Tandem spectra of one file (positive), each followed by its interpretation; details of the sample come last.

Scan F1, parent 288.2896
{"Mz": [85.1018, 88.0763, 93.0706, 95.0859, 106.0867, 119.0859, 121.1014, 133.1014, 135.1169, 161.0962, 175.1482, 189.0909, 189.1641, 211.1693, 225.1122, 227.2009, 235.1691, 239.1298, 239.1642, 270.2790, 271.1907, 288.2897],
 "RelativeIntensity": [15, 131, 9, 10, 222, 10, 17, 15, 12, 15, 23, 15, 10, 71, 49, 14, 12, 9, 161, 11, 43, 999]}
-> Composition C17H38NO2+; not identified further. Observed at 557 s.
Peak formulas, by exact mass: 85.1018 C6H13+; 95.0859 C7H11+ loss of C10H27NO2; 121.1014 C9H13+ loss of C8H25NO2; 135.1169 C10H15+ loss of C7H23NO2; 288.2897 C17H38NO2+ (precursor)

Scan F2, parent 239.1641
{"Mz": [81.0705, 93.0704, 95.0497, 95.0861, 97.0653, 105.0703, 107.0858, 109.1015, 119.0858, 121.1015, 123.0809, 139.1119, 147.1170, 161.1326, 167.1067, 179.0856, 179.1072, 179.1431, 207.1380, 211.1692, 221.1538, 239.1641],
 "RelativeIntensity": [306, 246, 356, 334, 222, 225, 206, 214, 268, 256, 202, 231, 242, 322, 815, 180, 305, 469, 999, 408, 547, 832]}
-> Composition C14H23O3+; not identified further. Observed at 564 s.
Peak formulas, by exact mass: 81.0705 C6H9+ loss of C8H14O3; 93.0704 C7H9+ loss of C7H14O3; 95.0497 C6H7O+ loss of C8H16O2; 95.0861 C7H11+ loss of C7H12O3; 97.0653 C6H9O+ loss of C8H14O2; 105.0703 C8H9+ loss of C6H14O3; 107.0858 C8H11+ loss of C6H12O3; 109.1015 C8H13+ loss of C6H10O3; 119.0858 C9H11+ loss of C5H12O3; 121.1015 C9H13+ loss of C5H10O3; 123.0809 C8H11O+ loss of C6H12O2; 139.1119 C9H15O+ loss of C5H8O2; 147.1170 C11H15+ loss of C3H8O3; 161.1326 C12H17+ loss of C2H6O3; 167.1067 C10H15O2+ loss of C4H8O; 179.1072 C11H15O2+ loss of C3H8O; 179.1431 C12H19O+ loss of C2H4O2; 207.1380 C13H19O2+ loss of CH4O; 211.1692 C13H23O2+ loss of CO; 221.1538 C14H21O2+ loss of H2O; 239.1641 C14H23O3+ (precursor)

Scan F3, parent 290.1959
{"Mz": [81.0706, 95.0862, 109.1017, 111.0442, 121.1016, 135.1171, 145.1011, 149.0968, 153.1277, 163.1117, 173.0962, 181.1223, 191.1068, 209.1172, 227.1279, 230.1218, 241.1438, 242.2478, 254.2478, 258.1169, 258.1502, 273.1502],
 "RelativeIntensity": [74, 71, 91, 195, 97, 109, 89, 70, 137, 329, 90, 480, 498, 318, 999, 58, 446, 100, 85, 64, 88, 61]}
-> Likely formula C14H24O5 ([M+NH4]+, ion C14H28NO5+). Observed at 549 s.
Peak formulas, by exact mass: 81.0706 C6H9+; 95.0862 C7H11+ loss of C7H17NO5; 109.1017 C8H13+ loss of C6H15NO5; 111.0442 C6H7O2+ loss of C8H21NO3; 121.1016 C9H13+ loss of C5H15NO5; 135.1171 C10H15+ loss of C4H13NO5; 145.1011 C11H13+ loss of C3H15NO5; 149.0968 C10H13O+ loss of C4H15NO4; 153.1277 C10H17O+ loss of C4H11NO4; 163.1117 C11H15O+ loss of C3H13NO4; 173.0962 C12H13O+ loss of C2H15NO4; 181.1223 C11H17O2+ loss of C3H11NO3; 191.1068 C12H15O2+ loss of C2H13NO3; 209.1172 C12H17O3+ loss of C2H11NO2; 227.1279 C12H19O4+ loss of C2H9NO; 241.1438 C13H21O4+ loss of CH7NO

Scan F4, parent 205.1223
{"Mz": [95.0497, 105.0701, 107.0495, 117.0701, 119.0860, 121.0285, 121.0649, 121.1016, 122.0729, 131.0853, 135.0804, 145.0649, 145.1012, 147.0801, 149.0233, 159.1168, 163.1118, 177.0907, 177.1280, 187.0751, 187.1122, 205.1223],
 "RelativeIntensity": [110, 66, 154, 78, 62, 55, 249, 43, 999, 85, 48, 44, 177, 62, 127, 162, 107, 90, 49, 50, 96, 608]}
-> Composition C13H17O2+; not identified further. Possibly formed in the source. Observed at 539 s.
Peak formulas, by exact mass: 95.0497 C6H7O+ loss of C7H10O; 105.0701 C8H9+ loss of C5H8O2; 107.0495 C7H7O+ loss of C6H10O; 117.0701 C9H9+ loss of C4H8O2; 119.0860 C9H11+ loss of C4H6O2; 121.0285 C7H5O2+ loss of C6H12; 121.0649 C8H9O+ loss of C5H8O; 121.1016 C9H13+ loss of C4H4O2; 122.0729 C8H10O+•; 131.0853 C10H11+ loss of C3H6O2; 135.0804 C9H11O+ loss of C4H6O; 145.0649 C10H9O+ loss of C3H8O; 145.1012 C11H13+ loss of C2H4O2; 147.0801 C10H11O+ loss of C3H6O; 159.1168 C12H15+ loss of CH2O2; 163.1118 C11H15O+ loss of C2H2O; 177.0907 C11H13O2+ loss of C2H4; 177.1280 C12H17O+ loss of CO; 187.1122 C13H15O+ loss of H2O; 205.1223 C13H17O2+ (precursor)

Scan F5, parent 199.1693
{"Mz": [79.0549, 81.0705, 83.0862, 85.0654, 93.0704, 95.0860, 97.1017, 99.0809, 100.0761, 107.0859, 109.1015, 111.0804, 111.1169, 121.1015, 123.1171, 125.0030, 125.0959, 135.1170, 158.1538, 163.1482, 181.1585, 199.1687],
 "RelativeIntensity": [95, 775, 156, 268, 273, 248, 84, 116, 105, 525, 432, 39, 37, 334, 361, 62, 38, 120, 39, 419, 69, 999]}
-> Composition C12H23O2+; not identified further. Observed at 526 s.
Peak formulas, by exact mass: 79.0549 C6H7+ loss of C6H16O2; 81.0705 C6H9+ loss of C6H14O2; 83.0862 C6H11+ loss of C6H12O2; 85.0654 C5H9O+ loss of C7H14O; 93.0704 C7H9+ loss of C5H14O2; 95.0860 C7H11+ loss of C5H12O2; 97.1017 C7H13+ loss of C5H10O2; 99.0809 C6H11O+ loss of C6H12O; 107.0859 C8H11+ loss of C4H12O2; 109.1015 C8H13+ loss of C4H10O2; 111.0804 C7H11O+ loss of C5H12O; 111.1169 C8H15+ loss of C4H8O2; 121.1015 C9H13+ loss of C3H10O2; 123.1171 C9H15+ loss of C3H8O2; 125.0959 C8H13O+ loss of C4H10O; 135.1170 C10H15+ loss of C2H8O2; 163.1482 C12H19+ loss of 2 H2O; 181.1585 C12H21O+ loss of H2O; 199.1687 C12H23O2+ (precursor)

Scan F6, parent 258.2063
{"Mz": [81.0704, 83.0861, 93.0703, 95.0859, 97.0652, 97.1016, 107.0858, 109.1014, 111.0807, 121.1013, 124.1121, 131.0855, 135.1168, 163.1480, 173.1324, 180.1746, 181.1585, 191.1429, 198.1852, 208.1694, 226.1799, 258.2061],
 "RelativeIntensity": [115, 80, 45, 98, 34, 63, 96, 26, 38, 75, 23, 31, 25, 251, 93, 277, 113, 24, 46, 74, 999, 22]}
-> Likely formula C14H27NO3 ([M+H]+, ion C14H28NO3+). Likely class: Fatty Acyls. Observed at 542 s.
Peak formulas, by exact mass: 81.0704 C6H9+ loss of C8H19NO3; 83.0861 C6H11+ loss of C8H17NO3; 93.0703 C7H9+ loss of C7H19NO3; 95.0859 C7H11+ loss of C7H17NO3; 97.1016 C7H13+ loss of C7H15NO3; 107.0858 C8H11+ loss of C6H17NO3; 121.1013 C9H13+ loss of C5H15NO3; 163.1480 C12H19+ loss of C2H9NO3; 173.1324 C13H17+ loss of CH11NO3; 180.1746 C12H22N+ loss of C2H6O3; 181.1585 C12H21O+ loss of C2H7NO2; 198.1852 C12H24NO+ loss of C2H4O2; 208.1694 C13H22NO+ loss of CH6O2; 226.1799 C13H24NO2+ loss of CH4O; 258.2061 C14H28NO3+ (precursor)
Chance of each structure for C14H27NO3 [M+H]+: COC(=O)CCCCCCCCCCCC(N)=O (in silico) 0.09; 14-amino-14-oxotetradecanoic acid, NC(=O)CCCCCCCCCCCCC(=O)O (in silico) 0.03; something else 0.88

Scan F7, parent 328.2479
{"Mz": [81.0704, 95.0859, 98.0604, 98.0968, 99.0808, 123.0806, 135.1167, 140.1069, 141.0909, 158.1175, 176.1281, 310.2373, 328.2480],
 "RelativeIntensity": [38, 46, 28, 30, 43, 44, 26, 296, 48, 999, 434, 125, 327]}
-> Composition C18H34NO4+; not identified further. Observed at 533 s.
Peak formulas, by exact mass: 95.0859 C7H11+; 99.0808 C6H11O+; 123.0806 C8H11O+; 140.1069 C8H14NO+ loss of C10H20O3; 141.0909 C8H13O2+ loss of C10H21NO2; 158.1175 C8H16NO2+ loss of C10H18O2; 176.1281 C8H18NO3+ loss of C10H16O; 328.2480 C18H34NO4+ (precursor)

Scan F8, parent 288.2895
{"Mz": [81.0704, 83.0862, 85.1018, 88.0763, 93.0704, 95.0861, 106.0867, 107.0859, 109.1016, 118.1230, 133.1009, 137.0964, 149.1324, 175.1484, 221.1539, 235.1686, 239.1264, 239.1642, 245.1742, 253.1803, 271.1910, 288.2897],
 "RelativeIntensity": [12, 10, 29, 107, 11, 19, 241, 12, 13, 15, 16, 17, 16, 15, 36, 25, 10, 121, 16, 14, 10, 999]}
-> Composition C17H38NO2+; not identified further. Observed at 538 s.
Peak formulas, by exact mass: 81.0704 C6H9+; 83.0862 C6H11+; 85.1018 C6H13+; 93.0704 C7H9+ loss of C10H29NO2; 95.0861 C7H11+ loss of C10H27NO2; 107.0859 C8H11+ loss of C9H27NO2; 109.1016 C8H13+ loss of C9H25NO2; 149.1324 C11H17+ loss of C6H21NO2; 288.2897 C17H38NO2+ (precursor)

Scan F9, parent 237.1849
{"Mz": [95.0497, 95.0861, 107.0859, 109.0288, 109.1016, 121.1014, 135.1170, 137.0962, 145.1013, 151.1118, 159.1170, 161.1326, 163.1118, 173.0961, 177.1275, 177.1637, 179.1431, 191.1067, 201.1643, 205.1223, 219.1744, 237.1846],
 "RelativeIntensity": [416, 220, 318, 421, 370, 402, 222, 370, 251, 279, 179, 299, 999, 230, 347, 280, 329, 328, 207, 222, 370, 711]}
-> Composition C15H25O2+; not identified further. Observed at 555 s.
Peak formulas, by exact mass: 95.0497 C6H7O+ loss of C9H18O; 95.0861 C7H11+ loss of C8H14O2; 107.0859 C8H11+ loss of C7H14O2; 109.0288 C6H5O2+ loss of C9H20; 109.1016 C8H13+ loss of C7H12O2; 121.1014 C9H13+ loss of C6H12O2; 135.1170 C10H15+ loss of C5H10O2; 137.0962 C9H13O+ loss of C6H12O; 151.1118 C10H15O+ loss of C5H10O; 159.1170 C12H15+ loss of C3H10O2; 161.1326 C12H17+ loss of C3H8O2; 163.1118 C11H15O+ loss of C4H10O; 177.1275 C12H17O+ loss of C3H8O; 177.1637 C13H21+ loss of C2H4O2; 179.1431 C12H19O+ loss of C3H6O; 201.1643 C15H21+ loss of 2 H2O; 219.1744 C15H23O+ loss of H2O; 237.1846 C15H25O2+ (precursor)

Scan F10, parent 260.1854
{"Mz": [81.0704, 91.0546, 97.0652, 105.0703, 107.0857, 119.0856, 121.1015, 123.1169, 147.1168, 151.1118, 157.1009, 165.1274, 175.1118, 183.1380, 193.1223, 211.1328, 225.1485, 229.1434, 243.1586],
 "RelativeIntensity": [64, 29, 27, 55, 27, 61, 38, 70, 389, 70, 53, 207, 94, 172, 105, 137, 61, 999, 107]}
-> Likely formula C13H22O4 ([M+NH4]+, ion C13H26NO4+). Observed at 536 s.
Peak formulas, by exact mass: 81.0704 C6H9+ loss of C7H17NO4; 105.0703 C8H9+ loss of C5H17NO4; 119.0856 C9H11+ loss of C4H15NO4; 123.1169 C9H15+ loss of C4H11NO4; 147.1168 C11H15+ loss of C2H11NO4; 151.1118 C10H15O+ loss of C3H11NO3; 157.1009 C12H13+ loss of CH13NO4; 165.1274 C11H17O+ loss of C2H9NO3; 175.1118 C12H15O+ loss of CH11NO3; 183.1380 C11H19O2+ loss of C2H7NO2; 193.1223 C12H17O2+ loss of CH9NO2; 211.1328 C12H19O3+ loss of CH7NO; 225.1485 C13H21O3+ loss of H2O + NH3; 229.1434 C12H21O4+ loss of CH5N

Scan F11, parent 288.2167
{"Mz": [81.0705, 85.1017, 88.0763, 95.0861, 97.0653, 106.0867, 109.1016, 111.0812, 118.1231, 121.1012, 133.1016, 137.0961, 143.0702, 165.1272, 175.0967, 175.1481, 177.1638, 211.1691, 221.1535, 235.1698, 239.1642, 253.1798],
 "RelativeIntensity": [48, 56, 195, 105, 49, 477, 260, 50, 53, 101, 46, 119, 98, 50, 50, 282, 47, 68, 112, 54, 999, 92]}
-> Composition C15H30NO4+; not identified further. Observed at 531 s.
Peak formulas, by exact mass: 81.0705 C6H9+; 85.1017 C6H13+; 95.0861 C7H11+ loss of C8H19NO4; 97.0653 C6H9O+ loss of C9H21NO3; 109.1016 C8H13+ loss of C7H17NO4; 111.0812 C7H11O+ loss of C8H19NO3; 121.1012 C9H13+ loss of C6H17NO4; 133.1016 C10H13+ loss of C5H17NO4; 137.0961 C9H13O+ loss of C6H17NO3; 143.0702 C7H11O3+ loss of C8H19NO; 175.0967 C8H15O4+ loss of C7H15N; 175.1481 C13H19+ loss of C2H11NO4; 177.1638 C13H21+ loss of C2H9NO4; 211.1691 C13H23O2+ loss of C2H7NO2; 221.1535 C14H21O2+ loss of CH9NO2; 235.1698 C15H23O2+ loss of 2 H2O + NH3; 239.1642 C14H23O3+ loss of CH7NO; 253.1798 C15H25O3+ loss of H2O + NH3

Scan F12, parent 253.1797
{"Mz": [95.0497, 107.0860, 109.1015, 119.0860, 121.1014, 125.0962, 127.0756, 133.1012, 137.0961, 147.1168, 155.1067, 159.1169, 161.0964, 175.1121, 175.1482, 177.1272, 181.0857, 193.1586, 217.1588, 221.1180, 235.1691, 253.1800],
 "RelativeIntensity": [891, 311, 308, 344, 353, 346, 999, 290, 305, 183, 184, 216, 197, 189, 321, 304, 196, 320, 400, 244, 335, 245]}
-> Likely formula C15H24O3 ([M+H]+, ion C15H25O3+). Observed at 526 s.
Peak formulas, by exact mass: 95.0497 C6H7O+ loss of C9H18O2; 107.0860 C8H11+ loss of C7H14O3; 109.1015 C8H13+ loss of C7H12O3; 119.0860 C9H11+ loss of C6H14O3; 121.1014 C9H13+ loss of C6H12O3; 125.0962 C8H13O+ loss of C7H12O2; 127.0756 C7H11O2+ loss of C8H14O; 133.1012 C10H13+ loss of C5H12O3; 137.0961 C9H13O+ loss of C6H12O2; 147.1168 C11H15+ loss of C4H10O3; 155.1067 C9H15O2+ loss of C6H10O; 159.1169 C12H15+ loss of C3H10O3; 175.1121 C12H15O+ loss of C3H10O2; 175.1482 C13H19+ loss of C2H6O3; 177.1272 C12H17O+ loss of C3H8O2; 181.0857 C10H13O3+ loss of C5H12; 193.1586 C13H21O+ loss of C2H4O2; 217.1588 C15H21O+ loss of 2 H2O; 235.1691 C15H23O2+ loss of H2O; 253.1800 C15H25O3+ (precursor)

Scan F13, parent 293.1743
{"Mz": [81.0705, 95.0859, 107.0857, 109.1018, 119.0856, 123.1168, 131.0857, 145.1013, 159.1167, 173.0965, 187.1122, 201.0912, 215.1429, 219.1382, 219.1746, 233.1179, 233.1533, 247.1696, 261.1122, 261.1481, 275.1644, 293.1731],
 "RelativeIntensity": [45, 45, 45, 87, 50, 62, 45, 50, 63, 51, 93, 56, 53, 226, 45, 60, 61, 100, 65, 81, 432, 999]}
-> Unassigned. Observed at 558 s.

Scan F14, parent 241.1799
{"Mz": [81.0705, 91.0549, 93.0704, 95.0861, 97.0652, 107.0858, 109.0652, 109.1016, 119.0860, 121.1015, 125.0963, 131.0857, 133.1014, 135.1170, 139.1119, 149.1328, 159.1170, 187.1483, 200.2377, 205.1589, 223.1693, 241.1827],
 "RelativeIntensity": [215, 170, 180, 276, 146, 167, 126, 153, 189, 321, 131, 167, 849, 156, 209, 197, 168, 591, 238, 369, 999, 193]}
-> Composition C14H25O3+; not identified further. Observed at 555 s.
Peak formulas, by exact mass: 81.0705 C6H9+ loss of C8H16O3; 91.0549 C7H7+ loss of C7H18O3; 93.0704 C7H9+ loss of C7H16O3; 95.0861 C7H11+ loss of C7H14O3; 97.0652 C6H9O+ loss of C8H16O2; 107.0858 C8H11+ loss of C6H14O3; 109.0652 C7H9O+ loss of C7H16O2; 109.1016 C8H13+ loss of C6H12O3; 119.0860 C9H11+ loss of C5H14O3; 121.1015 C9H13+ loss of C5H12O3; 125.0963 C8H13O+ loss of C6H12O2; 131.0857 C10H11+ loss of C4H14O3; 135.1170 C10H15+ loss of C4H10O3; 139.1119 C9H15O+ loss of C5H10O2; 149.1328 C11H17+ loss of C3H8O3; 159.1170 C12H15+ loss of C2H10O3; 187.1483 C14H19+ loss of 3 H2O; 205.1589 C14H21O+ loss of 2 H2O; 223.1693 C14H23O2+ loss of H2O; 241.1827 C14H25O3+ (precursor)

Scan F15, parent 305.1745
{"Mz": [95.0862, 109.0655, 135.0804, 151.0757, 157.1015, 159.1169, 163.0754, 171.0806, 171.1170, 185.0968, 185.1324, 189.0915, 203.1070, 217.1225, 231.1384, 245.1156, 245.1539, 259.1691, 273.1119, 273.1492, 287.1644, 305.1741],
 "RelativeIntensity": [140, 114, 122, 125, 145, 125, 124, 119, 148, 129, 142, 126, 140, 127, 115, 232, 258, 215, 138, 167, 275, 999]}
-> Composition C18H25O4+; not identified further. Observed at 539 s.
Peak formulas, by exact mass: 95.0862 C7H11+; 109.0655 C7H9O+ loss of C11H16O3; 135.0804 C9H11O+ loss of C9H14O3; 151.0757 C9H11O2+ loss of C9H14O2; 157.1015 C12H13+ loss of C6H12O4; 159.1169 C12H15+ loss of C6H10O4; 163.0754 C10H11O2+ loss of C8H14O2; 171.0806 C12H11O+ loss of C6H14O3; 171.1170 C13H15+ loss of C5H10O4; 185.0968 C13H13O+ loss of C5H12O3; 185.1324 C14H17+ loss of C4H8O4; 189.0915 C12H13O2+ loss of C6H12O2; 203.1070 C13H15O2+ loss of C5H10O2; 217.1225 C14H17O2+ loss of C4H8O2; 231.1384 C15H19O2+ loss of C3H6O2; 245.1539 C16H21O2+ loss of C2H4O2; 273.1492 C17H21O3+ loss of CH4O; 287.1644 C18H23O3+ loss of H2O; 305.1741 C18H25O4+ (precursor)

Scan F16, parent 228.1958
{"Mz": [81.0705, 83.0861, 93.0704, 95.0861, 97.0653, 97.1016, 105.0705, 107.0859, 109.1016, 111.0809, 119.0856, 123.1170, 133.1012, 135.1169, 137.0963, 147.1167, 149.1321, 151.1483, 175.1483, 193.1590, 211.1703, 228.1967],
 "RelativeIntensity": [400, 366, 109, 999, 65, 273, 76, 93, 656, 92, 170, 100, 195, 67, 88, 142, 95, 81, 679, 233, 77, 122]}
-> Composition C13H26NO2+; not identified further. Likely class: Fatty Acyls. Observed at 564 s.
Peak formulas, by exact mass: 81.0705 C6H9+ loss of C7H17NO2; 83.0861 C6H11+ loss of C7H15NO2; 93.0704 C7H9+ loss of C6H17NO2; 95.0861 C7H11+ loss of C6H15NO2; 97.0653 C6H9O+ loss of C7H17NO; 97.1016 C7H13+ loss of C6H13NO2; 105.0705 C8H9+ loss of C5H17NO2; 107.0859 C8H11+ loss of C5H15NO2; 109.1016 C8H13+ loss of C5H13NO2; 111.0809 C7H11O+ loss of C6H15NO; 119.0856 C9H11+ loss of C4H15NO2; 123.1170 C9H15+ loss of C4H11NO2; 133.1012 C10H13+ loss of C3H13NO2; 135.1169 C10H15+ loss of C3H11NO2; 147.1167 C11H15+ loss of C2H11NO2; 149.1321 C11H17+ loss of C2H9NO2; 151.1483 C11H19+ loss of C2H7NO2; 175.1483 C13H19+ loss of 2 H2O + NH3; 193.1590 C13H21O+ loss of H2O + NH3; 211.1703 C13H23O2+ loss of NH3; 228.1967 C13H26NO2+ (precursor)

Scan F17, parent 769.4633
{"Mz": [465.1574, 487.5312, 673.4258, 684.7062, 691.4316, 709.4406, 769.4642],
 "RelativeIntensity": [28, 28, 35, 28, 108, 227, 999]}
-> No annotation. Observed at 542 s.

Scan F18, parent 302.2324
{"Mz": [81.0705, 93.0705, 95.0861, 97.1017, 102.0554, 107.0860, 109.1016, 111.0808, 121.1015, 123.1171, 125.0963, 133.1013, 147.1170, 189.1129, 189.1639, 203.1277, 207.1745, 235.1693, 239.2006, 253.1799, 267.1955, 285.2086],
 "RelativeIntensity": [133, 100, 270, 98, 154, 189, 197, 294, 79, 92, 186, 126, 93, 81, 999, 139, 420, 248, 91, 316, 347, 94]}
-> Composition C16H32NO4+; not identified further. Observed at 564 s.
Peak formulas, by exact mass: 81.0705 C6H9+; 93.0705 C7H9+; 95.0861 C7H11+; 97.1017 C7H13+; 107.0860 C8H11+ loss of C8H21NO4; 109.1016 C8H13+ loss of C8H19NO4; 111.0808 C7H11O+ loss of C9H21NO3; 121.1015 C9H13+ loss of C7H19NO4; 123.1171 C9H15+ loss of C7H17NO4; 125.0963 C8H13O+ loss of C8H19NO3; 133.1013 C10H13+ loss of C6H19NO4; 147.1170 C11H15+ loss of C5H17NO4; 189.1129 C9H17O4+ loss of C7H15N; 189.1639 C14H21+ loss of C2H11NO4; 203.1277 C10H19O4+ loss of C6H13N; 207.1745 C14H23O+ loss of C2H9NO3; 235.1693 C15H23O2+ loss of CH9NO2; 239.2006 C15H27O2+ loss of CH5NO2; 253.1799 C15H25O3+ loss of CH7NO; 267.1955 C16H27O3+ loss of H2O + NH3

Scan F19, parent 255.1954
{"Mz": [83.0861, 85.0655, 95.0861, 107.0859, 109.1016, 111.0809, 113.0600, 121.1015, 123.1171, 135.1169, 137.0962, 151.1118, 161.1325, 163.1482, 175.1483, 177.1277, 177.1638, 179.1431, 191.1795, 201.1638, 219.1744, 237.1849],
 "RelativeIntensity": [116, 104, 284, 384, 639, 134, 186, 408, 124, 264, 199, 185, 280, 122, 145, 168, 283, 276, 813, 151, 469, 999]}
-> Composition C15H27O3+; not identified further. Observed at 555 s.
Peak formulas, by exact mass: 83.0861 C6H11+ loss of C9H16O3; 85.0655 C5H9O+ loss of C10H18O2; 95.0861 C7H11+ loss of C8H16O3; 107.0859 C8H11+ loss of C7H16O3; 109.1016 C8H13+ loss of C7H14O3; 111.0809 C7H11O+ loss of C8H16O2; 113.0600 C6H9O2+ loss of C9H18O; 121.1015 C9H13+ loss of C6H14O3; 123.1171 C9H15+ loss of C6H12O3; 135.1169 C10H15+ loss of C5H12O3; 137.0962 C9H13O+ loss of C6H14O2; 151.1118 C10H15O+ loss of C5H12O2; 161.1325 C12H17+ loss of C3H10O3; 163.1482 C12H19+ loss of C3H8O3; 175.1483 C13H19+ loss of C2H8O3; 177.1277 C12H17O+ loss of C3H10O2; 177.1638 C13H21+ loss of C2H6O3; 179.1431 C12H19O+ loss of C3H8O2; 191.1795 C14H23+ loss of CH2O2 + H2O; 201.1638 C15H21+ loss of 3 H2O; 219.1744 C15H23O+ loss of 2 H2O; 237.1849 C15H25O2+ loss of H2O

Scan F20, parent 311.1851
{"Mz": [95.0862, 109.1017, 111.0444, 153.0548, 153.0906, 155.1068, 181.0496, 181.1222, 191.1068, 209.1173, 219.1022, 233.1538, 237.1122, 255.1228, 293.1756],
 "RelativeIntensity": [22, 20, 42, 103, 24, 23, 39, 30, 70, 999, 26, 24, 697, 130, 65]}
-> Ion formula probably C17H27O5+. Observed at 550 s.
Peak formulas, by exact mass: 111.0444 C6H7O2+; 153.0548 C8H9O3+ loss of C9H18O2; 191.1068 C12H15O2+ loss of C5H12O3; 209.1173 C12H17O3+ loss of C5H10O2; 237.1122 C13H17O4+ loss of C4H10O; 255.1228 C13H19O5+ loss of C4H8; 293.1756 C17H25O4+ loss of H2O

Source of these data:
Acquired on: Q Exactive
This injection: method: acidic mobile phase; run type: pooled QC
Study: 2D-DOM I
